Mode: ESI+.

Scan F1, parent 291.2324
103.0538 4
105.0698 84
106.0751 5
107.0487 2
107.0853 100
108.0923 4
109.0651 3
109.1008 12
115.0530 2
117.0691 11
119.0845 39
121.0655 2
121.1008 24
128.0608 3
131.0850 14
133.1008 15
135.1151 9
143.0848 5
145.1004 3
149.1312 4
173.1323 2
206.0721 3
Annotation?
Ion formula C19H31O2+; adduct and structure open. RT = 12.4 min.
Fragment ions: 149.1312 C11H17+; 143.0848 C11H11+; 131.0850 C10H11+; 119.0845 C9H11+; 117.0691 C9H9+; 109.1008 C8H13+; 107.0853 C8H11+; 105.0698 C8H9+; 103.0538 C8H7+

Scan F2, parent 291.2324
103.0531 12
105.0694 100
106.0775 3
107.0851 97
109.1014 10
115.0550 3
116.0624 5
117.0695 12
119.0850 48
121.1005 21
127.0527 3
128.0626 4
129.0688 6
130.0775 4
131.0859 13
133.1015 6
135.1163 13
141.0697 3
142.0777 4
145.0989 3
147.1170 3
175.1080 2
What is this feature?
Ion formula C19H31O2+; adduct and structure open. RT = 12.5 min.
Fragment ions: 135.1163 C10H15+; 131.0859 C10H11+; 129.0688 C10H9+; 119.0850 C9H11+; 117.0695 C9H9+; 109.1014 C8H13+; 107.0851 C8H11+; 105.0694 C8H9+; 103.0531 C8H7+

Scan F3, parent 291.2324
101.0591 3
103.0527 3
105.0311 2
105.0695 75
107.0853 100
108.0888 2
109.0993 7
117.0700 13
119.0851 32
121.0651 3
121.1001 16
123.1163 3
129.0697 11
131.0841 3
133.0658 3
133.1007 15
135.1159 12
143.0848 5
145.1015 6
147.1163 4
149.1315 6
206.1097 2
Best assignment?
Ion formula C19H31O2+; adduct and structure open. RT = 12.5 min.
Fragment ions: 149.1315 C11H17+; 147.1163 C11H15+; 145.1015 C11H13+; 143.0848 C11H11+; 135.1159 C10H15+; 129.0697 C10H9+; 119.0851 C9H11+; 117.0700 C9H9+; 107.0853 C8H11+; 105.0695 C8H9+

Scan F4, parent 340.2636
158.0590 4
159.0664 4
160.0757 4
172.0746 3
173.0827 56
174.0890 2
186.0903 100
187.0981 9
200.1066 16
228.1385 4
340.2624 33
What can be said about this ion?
C23H33NO, seen as [M+H]+. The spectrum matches Evocarpine, CCCCC=CCCCCCCCc1cc(=O)c2ccccc2n1C (MSI level 2). Chain, branch and double-bond positions are not determined. RT = 12.5 min.
Fragment ions: 340.2624 C23H34NO+ (precursor); 228.1385 C15H18NO+; 200.1066 C13H14NO+; 186.0903 C12H12NO+; 173.0827 C11H11NO+•; 172.0746 C11H10NO+; 160.0757 C10H10NO+; 158.0590 C10H8NO+

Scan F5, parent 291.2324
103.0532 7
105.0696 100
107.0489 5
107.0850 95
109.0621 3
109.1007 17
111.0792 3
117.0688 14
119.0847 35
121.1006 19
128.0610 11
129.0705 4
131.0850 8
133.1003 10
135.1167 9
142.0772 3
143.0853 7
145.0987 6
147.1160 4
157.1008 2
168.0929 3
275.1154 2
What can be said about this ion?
Ion formula C19H31O2+; adduct and structure open. RT = 12.5 min.
Fragment ions: 147.1160 C11H15+; 143.0853 C11H11+; 135.1167 C10H15+; 131.0850 C10H11+; 128.0610 C10H8+•; 119.0847 C9H11+; 117.0688 C9H9+; 109.1007 C8H13+; 107.0850 C8H11+; 107.0489 C7H7O+; 105.0696 C8H9+; 103.0532 C8H7+

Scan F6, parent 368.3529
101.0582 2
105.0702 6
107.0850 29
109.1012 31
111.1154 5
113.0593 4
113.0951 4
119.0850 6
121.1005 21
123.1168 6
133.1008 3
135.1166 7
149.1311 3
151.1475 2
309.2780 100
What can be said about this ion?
Likely formula C23H46NO2 ([M]+, ion C23H46NO2+). RT = 12.5 min.
Fragment ions: 309.2780 C20H37O2+ loss of C3H9N; 135.1166 C10H15+; 123.1168 C9H15+; 119.0850 C9H11+; 113.0593 C6H9O2+; 109.1012 C8H13+; 107.0850 C8H11+; 105.0702 C8H9+

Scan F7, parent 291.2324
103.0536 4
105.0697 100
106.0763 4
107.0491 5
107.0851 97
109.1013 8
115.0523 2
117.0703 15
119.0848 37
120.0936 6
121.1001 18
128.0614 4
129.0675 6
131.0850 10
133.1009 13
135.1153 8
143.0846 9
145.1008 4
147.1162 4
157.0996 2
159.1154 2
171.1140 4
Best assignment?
Ion formula C19H31O2+; adduct and structure open. RT = 12.5 min.
Fragment ions: 147.1162 C11H15+; 145.1008 C11H13+; 143.0846 C11H11+; 131.0850 C10H11+; 119.0848 C9H11+; 117.0703 C9H9+; 109.1013 C8H13+; 107.0851 C8H11+; 107.0491 C7H7O+; 105.0697 C8H9+; 103.0536 C8H7+

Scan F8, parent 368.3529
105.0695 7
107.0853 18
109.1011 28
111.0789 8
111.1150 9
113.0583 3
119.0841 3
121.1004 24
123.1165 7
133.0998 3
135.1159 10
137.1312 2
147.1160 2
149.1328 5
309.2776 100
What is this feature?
Likely formula C23H46NO2 ([M]+, ion C23H46NO2+). Class: Organonitrogen compounds. RT = 12.5 min.
Fragment ions: 309.2776 C20H37O2+ loss of C3H9N; 149.1328 C11H17+; 135.1159 C10H15+; 123.1165 C9H15+; 109.1011 C8H13+; 107.0853 C8H11+; 105.0695 C8H9+

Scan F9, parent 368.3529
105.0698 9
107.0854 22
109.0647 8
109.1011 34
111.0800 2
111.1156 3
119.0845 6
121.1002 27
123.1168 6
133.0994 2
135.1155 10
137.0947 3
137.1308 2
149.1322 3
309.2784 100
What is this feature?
Likely formula C23H46NO2 ([M]+, ion C23H46NO2+). RT = 12.6 min.
Fragment ions: 309.2784 C20H37O2+ loss of C3H9N; 135.1155 C10H15+; 123.1168 C9H15+; 119.0845 C9H11+; 109.1011 C8H13+; 109.0647 C7H9O+; 107.0854 C8H11+; 105.0698 C8H9+

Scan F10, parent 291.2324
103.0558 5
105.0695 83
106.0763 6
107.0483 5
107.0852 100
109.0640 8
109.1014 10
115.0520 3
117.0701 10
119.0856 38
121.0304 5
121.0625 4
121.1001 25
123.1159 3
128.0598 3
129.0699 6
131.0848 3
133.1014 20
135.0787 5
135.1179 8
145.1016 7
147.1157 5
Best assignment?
Ion formula C19H31O2+; adduct and structure open. RT = 12.6 min.
Fragment ions: 147.1157 C11H15+; 145.1016 C11H13+; 129.0699 C10H9+; 119.0856 C9H11+; 117.0701 C9H9+; 109.1014 C8H13+; 109.0640 C7H9O+; 107.0852 C8H11+; 107.0483 C7H7O+; 105.0695 C8H9+

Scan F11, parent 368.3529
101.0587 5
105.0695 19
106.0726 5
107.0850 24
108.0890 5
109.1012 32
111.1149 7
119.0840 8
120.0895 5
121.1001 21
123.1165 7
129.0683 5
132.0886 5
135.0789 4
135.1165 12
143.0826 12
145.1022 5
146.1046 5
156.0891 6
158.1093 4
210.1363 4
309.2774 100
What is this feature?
Likely formula C23H46NO2 ([M]+, ion C23H46NO2+). RT = 12.6 min.
Fragment ions: 309.2774 C20H37O2+ loss of C3H9N; 135.1165 C10H15+; 123.1165 C9H15+; 109.1012 C8H13+; 107.0850 C8H11+; 105.0695 C8H9+; 101.0587 C5H9O2+

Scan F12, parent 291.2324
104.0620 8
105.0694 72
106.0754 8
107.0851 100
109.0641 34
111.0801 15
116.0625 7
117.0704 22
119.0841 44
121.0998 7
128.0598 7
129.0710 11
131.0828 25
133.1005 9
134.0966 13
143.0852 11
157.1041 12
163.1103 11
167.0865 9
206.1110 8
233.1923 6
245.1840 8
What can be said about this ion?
Ion formula C19H31O2+; adduct and structure open. RT = 12.6 min.
Fragment ions: 163.1103 C11H15O+; 143.0852 C11H11+; 117.0704 C9H9+; 111.0801 C7H11O+; 109.0641 C7H9O+; 107.0851 C8H11+; 105.0694 C8H9+

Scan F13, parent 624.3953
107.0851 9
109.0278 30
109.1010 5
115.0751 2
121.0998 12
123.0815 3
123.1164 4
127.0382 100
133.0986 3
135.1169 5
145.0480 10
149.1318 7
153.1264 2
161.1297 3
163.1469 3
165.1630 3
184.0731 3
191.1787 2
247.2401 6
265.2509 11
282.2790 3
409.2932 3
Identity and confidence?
Likely formula C30H54O12 ([M+NH4]+, ion C30H58NO12+). RT = 12.6 min.
Fragment ions: 265.2509 C18H33O+; 247.2401 C18H31+; 149.1318 C11H17+; 135.1169 C10H15+; 127.0382 C6H7O3+; 109.1010 C8H13+; 109.0278 C6H5O2+; 107.0851 C8H11+

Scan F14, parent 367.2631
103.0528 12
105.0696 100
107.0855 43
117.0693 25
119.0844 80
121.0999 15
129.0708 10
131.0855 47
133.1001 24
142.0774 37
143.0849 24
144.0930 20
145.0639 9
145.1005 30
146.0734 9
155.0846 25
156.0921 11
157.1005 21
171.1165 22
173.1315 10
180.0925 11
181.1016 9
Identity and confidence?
Ion formula C25H35O2+; adduct and structure open. RT = 12.6 min.
Fragment ions: 181.1016 C14H13+; 180.0925 C14H12+•; 173.1315 C13H17+; 171.1165 C13H15+; 157.1005 C12H13+; 156.0921 C12H12+•; 155.0846 C12H11+; 145.1005 C11H13+; 145.0639 C10H9O+; 144.0930 C11H12+•; 143.0849 C11H11+; 142.0774 C11H10+•; 131.0855 C10H11+; 119.0844 C9H11+; 117.0693 C9H9+; 107.0855 C8H11+; 105.0696 C8H9+

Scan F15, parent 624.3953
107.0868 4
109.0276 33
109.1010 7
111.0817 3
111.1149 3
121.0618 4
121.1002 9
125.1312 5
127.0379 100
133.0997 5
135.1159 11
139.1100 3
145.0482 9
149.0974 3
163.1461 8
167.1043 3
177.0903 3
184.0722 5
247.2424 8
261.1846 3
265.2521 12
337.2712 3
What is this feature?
Likely formula C30H54O12 ([M+NH4]+, ion C30H58NO12+). RT = 12.6 min.
Fragment ions: 265.2521 C18H33O+; 247.2424 C18H31+; 145.0482 C6H9O4+; 135.1159 C10H15+; 127.0379 C6H7O3+; 125.1312 C9H17+; 109.1010 C8H13+; 109.0276 C6H5O2+

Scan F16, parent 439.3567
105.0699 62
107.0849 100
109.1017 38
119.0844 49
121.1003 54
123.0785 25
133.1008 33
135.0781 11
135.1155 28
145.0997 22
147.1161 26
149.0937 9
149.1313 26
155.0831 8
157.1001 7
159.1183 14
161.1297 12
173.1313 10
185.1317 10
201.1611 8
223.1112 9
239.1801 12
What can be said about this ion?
Ion formula C30H47O2+; adduct and structure open. RT = 12.6 min.
Fragment ions: 223.1112 C16H15O+; 185.1317 C14H17+; 173.1313 C13H17+; 157.1001 C12H13+; 149.1313 C11H17+; 147.1161 C11H15+; 145.0997 C11H13+; 135.1155 C10H15+; 119.0844 C9H11+; 109.1017 C8H13+; 107.0849 C8H11+; 105.0699 C8H9+

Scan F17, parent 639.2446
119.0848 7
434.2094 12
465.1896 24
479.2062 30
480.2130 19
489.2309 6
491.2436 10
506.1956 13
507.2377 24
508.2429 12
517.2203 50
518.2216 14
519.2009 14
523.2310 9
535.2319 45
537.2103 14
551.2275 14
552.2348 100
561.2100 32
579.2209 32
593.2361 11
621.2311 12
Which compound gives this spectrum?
Likely formula C35H34N4O8 ([M+H]+, ion C35H35N4O8+). RT = 12.7 min.
Fragment ions: 621.2311 C35H33N4O7+ loss of H2O; 593.2361 C34H33N4O6+ loss of CH2O2; 579.2209 C33H31N4O6+ loss of C2H4O2; 561.2100 C33H29N4O5+ loss of C2H6O3; 551.2275 C32H31N4O5+ loss of C3H4O3; 537.2103 C31H29N4O5+; 506.1956 C32H28NO5+; 434.2094 C30H28NO2+; 119.0848 C9H11+

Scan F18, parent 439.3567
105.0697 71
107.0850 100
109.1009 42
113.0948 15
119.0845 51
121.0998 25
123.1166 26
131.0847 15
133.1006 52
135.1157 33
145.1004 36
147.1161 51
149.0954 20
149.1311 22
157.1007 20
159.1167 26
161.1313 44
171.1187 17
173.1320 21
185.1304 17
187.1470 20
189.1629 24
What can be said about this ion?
Ion formula C30H47O2+; adduct and structure open. RT = 12.7 min.
Fragment ions: 189.1629 C14H21+; 187.1470 C14H19+; 173.1320 C13H17+; 161.1313 C12H17+; 159.1167 C12H15+; 157.1007 C12H13+; 149.1311 C11H17+; 149.0954 C10H13O+; 147.1161 C11H15+; 145.1004 C11H13+; 135.1157 C10H15+; 131.0847 C10H11+; 123.1166 C9H15+; 119.0845 C9H11+; 113.0948 C7H13O+; 109.1009 C8H13+; 107.0850 C8H11+; 105.0697 C8H9+

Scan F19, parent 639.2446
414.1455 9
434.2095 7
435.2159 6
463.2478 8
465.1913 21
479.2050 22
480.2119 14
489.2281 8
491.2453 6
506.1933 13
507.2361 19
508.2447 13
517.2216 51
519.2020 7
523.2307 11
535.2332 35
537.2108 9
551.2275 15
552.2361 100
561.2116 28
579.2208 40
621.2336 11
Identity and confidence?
Likely formula C35H34N4O8 ([M+H]+, ion C35H35N4O8+). RT = 12.7 min.
Fragment ions: 621.2336 C35H33N4O7+ loss of H2O; 579.2208 C33H31N4O6+ loss of C2H4O2; 561.2116 C33H29N4O5+ loss of C2H6O3; 552.2361 C34H34NO6+ loss of CHN3O2; 551.2275 C32H31N4O5+ loss of C3H4O3; 537.2108 C31H29N4O5+; 508.2447 C33H34NO4+; 491.2453 C31H31N4O2+; 480.2119 C26H30N3O6+; 434.2095 C30H28NO2+

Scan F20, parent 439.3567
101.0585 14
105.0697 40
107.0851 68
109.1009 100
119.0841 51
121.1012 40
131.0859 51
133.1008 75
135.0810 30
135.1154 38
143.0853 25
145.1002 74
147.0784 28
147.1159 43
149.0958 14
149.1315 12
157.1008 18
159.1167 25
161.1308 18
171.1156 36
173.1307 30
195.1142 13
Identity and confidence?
Ion formula C30H47O2+; adduct and structure open. RT = 12.7 min.
Fragment ions: 171.1156 C13H15+; 159.1167 C12H15+; 157.1008 C12H13+; 149.1315 C11H17+; 149.0958 C10H13O+; 147.1159 C11H15+; 145.1002 C11H13+; 143.0853 C11H11+; 135.1154 C10H15+; 131.0859 C10H11+; 109.1009 C8H13+; 107.0851 C8H11+; 105.0697 C8H9+; 101.0585 C5H9O2+

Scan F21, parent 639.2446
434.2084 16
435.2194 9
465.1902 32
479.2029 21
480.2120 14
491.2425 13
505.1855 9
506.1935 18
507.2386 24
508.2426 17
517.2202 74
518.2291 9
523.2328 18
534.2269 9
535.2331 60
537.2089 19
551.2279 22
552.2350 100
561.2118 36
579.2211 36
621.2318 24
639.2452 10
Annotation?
Likely formula C35H34N4O8 ([M+H]+, ion C35H35N4O8+). RT = 12.7 min.
Fragment ions: 639.2452 C35H35N4O8+ (precursor); 621.2318 C35H33N4O7+ loss of H2O; 579.2211 C33H31N4O6+ loss of C2H4O2; 561.2118 C33H29N4O5+ loss of C2H6O3; 551.2279 C32H31N4O5+ loss of C3H4O3; 534.2269 C34H32NO5+; 508.2426 C31H32N4O3+•; 506.1935 C32H28NO5+; 480.2120 C26H30N3O6+; 479.2029 C28H31O7+

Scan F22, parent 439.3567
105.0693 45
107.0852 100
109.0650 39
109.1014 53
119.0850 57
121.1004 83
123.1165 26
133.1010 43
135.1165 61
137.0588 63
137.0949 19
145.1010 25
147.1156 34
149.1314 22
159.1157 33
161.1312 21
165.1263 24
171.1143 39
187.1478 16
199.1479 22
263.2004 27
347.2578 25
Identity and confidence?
Ion formula C30H47O2+; adduct and structure open. RT = 12.8 min.
Fragment ions: 263.2004 C17H27O2+; 199.1479 C15H19+; 187.1478 C14H19+; 165.1263 C11H17O+; 161.1312 C12H17+; 159.1157 C12H15+; 149.1314 C11H17+; 147.1156 C11H15+; 145.1010 C11H13+; 137.0949 C9H13O+; 137.0588 C8H9O2+; 135.1165 C10H15+; 123.1165 C9H15+; 119.0850 C9H11+; 109.1014 C8H13+; 109.0650 C7H9O+; 107.0852 C8H11+; 105.0693 C8H9+

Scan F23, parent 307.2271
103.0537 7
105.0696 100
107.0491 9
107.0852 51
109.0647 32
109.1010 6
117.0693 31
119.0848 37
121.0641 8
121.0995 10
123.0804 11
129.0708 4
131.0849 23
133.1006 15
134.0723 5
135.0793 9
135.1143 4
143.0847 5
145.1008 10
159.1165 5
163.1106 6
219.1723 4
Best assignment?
Level 3: related to the [M+H]+ ion of boldenone-m, CC12C=CC(=O)CC1CCC1C2CCC2(C)C(O)CCC12, with +H2O (+18.0106 Da). Ion formula C19H31O3+. The formula is firmer than the structure. RT = 12.8 min.
Fragment ions: 163.1106 C11H15O+; 159.1165 C12H15+; 145.1008 C11H13+; 143.0847 C11H11+; 135.0793 C9H11O+; 131.0849 C10H11+; 123.0804 C8H11O+; 121.0641 C8H9O+; 119.0848 C9H11+; 117.0693 C9H9+; 109.1010 C8H13+; 109.0647 C7H9O+; 107.0852 C8H11+; 107.0491 C7H7O+; 105.0696 C8H9+; 103.0537 C8H7+

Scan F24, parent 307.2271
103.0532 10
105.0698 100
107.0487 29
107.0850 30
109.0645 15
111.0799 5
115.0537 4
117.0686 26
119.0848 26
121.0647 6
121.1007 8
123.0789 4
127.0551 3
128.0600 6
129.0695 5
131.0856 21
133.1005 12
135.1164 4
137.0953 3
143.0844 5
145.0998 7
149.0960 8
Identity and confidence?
Level 3: related to the [M+H]+ ion of 1 androstenediol, CC12C=CC(O)CC1CCC1C2CCC2(C)C(O)CCC12, with +O (+15.9949 Da). So [M+H]+ of C19H30O3. The scaffold is a hypothesis. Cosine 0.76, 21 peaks. RT = 12.8 min.
Fragment ions: 145.0998 C11H13+; 143.0844 C11H11+; 131.0856 C10H11+; 129.0695 C10H9+; 121.0647 C8H9O+; 119.0848 C9H11+; 117.0686 C9H9+; 115.0537 C9H7+; 111.0799 C7H11O+; 109.0645 C7H9O+; 107.0850 C8H11+; 107.0487 C7H7O+; 105.0698 C8H9+; 103.0532 C8H7+

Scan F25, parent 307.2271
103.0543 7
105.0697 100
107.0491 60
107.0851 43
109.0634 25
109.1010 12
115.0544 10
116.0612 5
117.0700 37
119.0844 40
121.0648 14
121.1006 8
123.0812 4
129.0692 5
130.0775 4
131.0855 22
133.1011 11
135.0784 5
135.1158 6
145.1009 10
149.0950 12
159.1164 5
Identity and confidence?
Ion formula C19H31O3+; adduct and structure open. RT = 12.8 min.
Fragment ions: 159.1164 C12H15+; 149.0950 C10H13O+; 145.1009 C11H13+; 135.1158 C10H15+; 131.0855 C10H11+; 129.0692 C10H9+; 121.0648 C8H9O+; 119.0844 C9H11+; 117.0700 C9H9+; 115.0544 C9H7+; 109.1010 C8H13+; 109.0634 C7H9O+; 107.0851 C8H11+; 107.0491 C7H7O+; 105.0697 C8H9+; 103.0543 C8H7+

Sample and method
Source: Oldenlandia diffusa
MS platform: 6545 Q-TOF LC/MS
Preparation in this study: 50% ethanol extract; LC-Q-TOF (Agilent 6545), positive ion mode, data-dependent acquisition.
Study design: Herbal medicine extract of Oldenlandia diffusa (BHSSC) was prepared with 50% ethanol and profiled by LC-Q-TOF in positive ion mode. Five replicate data-dependent acquisition runs are provided with no comparison groups.
Extract: 50% ethanol
Material: herbal medicine (traditional Chinese medicine) extract
Data set: TCM BHSSC 50% EtOH extract Positive ion data
Repository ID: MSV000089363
